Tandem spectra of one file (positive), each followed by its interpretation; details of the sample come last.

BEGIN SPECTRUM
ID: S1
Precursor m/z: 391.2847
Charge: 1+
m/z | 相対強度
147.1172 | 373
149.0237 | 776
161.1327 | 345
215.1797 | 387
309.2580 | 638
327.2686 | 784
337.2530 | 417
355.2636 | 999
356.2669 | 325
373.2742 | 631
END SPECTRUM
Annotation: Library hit: 12-Ketolithocholic acid; C24H38O4; [M+H]+; CC(CCC(=O)O)C1CCC2C3CCC4CC(O)CCC4(C)C3CC(=O)C12C. Regioisomers cannot be ruled out by MS2. Class: Lipids and lipid-like molecules / Steroids and steroid derivatives. Elutes at 4.5 min.
Annotated peaks: 147.1172 C11H15+; 161.1327 C12H17+; 215.1797 C16H23+; 309.2580 C23H33+; 327.2686 C23H35O+; 337.2530 C24H33O+; 355.2636 C24H35O2+; 373.2742 C24H37O3+

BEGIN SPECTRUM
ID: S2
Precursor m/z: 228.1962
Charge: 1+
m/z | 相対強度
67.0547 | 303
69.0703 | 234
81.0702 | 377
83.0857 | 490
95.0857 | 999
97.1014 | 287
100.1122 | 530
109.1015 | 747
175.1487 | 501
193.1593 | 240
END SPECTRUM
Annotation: Composition C13H26NO2+; not identified further. Confidence 1.00. Elutes at 4.6 min.
Annotated peaks: 67.0547 C5H7+; 69.0703 C5H9+; 81.0702 C6H9+; 83.0857 C6H11+; 95.0857 C7H11+; 97.1014 C7H13+; 100.1122 C6H14N+; 109.1015 C8H13+; 175.1487 C13H19+; 193.1593 C13H21O+

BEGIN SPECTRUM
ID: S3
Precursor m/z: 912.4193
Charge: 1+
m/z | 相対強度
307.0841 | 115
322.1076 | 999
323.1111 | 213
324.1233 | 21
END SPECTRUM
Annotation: No annotation. Elutes at 4.6 min.

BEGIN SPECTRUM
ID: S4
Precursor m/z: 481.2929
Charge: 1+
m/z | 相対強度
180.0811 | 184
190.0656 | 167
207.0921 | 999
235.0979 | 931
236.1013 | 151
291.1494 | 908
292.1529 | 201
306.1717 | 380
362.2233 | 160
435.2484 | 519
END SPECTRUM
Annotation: Ion C26H37N6O3+, likely [M+NH4]+ of C26H33N5O3; structure open. Class: Carboxylic acids and derivatives. Confidence 0.90. Elutes at 4.6 min.
Chance of each structure for C26H33N5O3 [M+NH4]+: CCCCC(=O)N(Cc1ccc(-c2ccccc2-c2nn[nH]n2)cc1)C(C(=O)OCC)C(C)C 48%; CCCCC(=O)N(Cc1ccc(-c2ccccc2-c2nn[nH]n2)cc1)C(CCC)C(=O)OCC 3%; none of these 49%
Annotated peaks: 180.0811 C13H10N+; 190.0656 C14H8N+; 207.0921 C14H11N2+; 235.0979 C14H11N4+; 291.1494 C19H19N2O+; 306.1717 C18H20N5+; 362.2233 C23H28N3O+

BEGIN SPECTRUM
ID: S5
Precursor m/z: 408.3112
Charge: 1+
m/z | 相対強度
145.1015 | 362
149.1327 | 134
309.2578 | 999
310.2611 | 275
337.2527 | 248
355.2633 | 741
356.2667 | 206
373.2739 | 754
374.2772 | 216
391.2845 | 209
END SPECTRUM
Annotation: [M+NH4]+ of C24H38O4. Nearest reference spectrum 12-Ketolithocholic acid, CC(CCC(=O)O)C1CCC2C3CCC4CC(O)CCC4(C)C3CC(=O)C12C; the fit is partial, so an isomer is as likely. (Lipids and lipid-like molecules / Steroids and steroid derivatives). Elutes at 4.7 min.
Annotated peaks: 145.1015 C11H13+; 149.1327 C11H17+; 309.2578 C23H33+; 337.2527 C24H33O+; 355.2633 C24H35O2+; 373.2739 C24H37O3+; 391.2845 C24H39O4+

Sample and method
Organism: Homo sapiens
MS platform: Q Exactive
Study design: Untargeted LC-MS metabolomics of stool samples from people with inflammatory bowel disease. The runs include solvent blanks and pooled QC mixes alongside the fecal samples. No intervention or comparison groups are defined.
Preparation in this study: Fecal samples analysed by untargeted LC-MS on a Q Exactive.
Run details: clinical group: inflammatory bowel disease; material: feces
Title: IBD Stool Samples Metabolomics
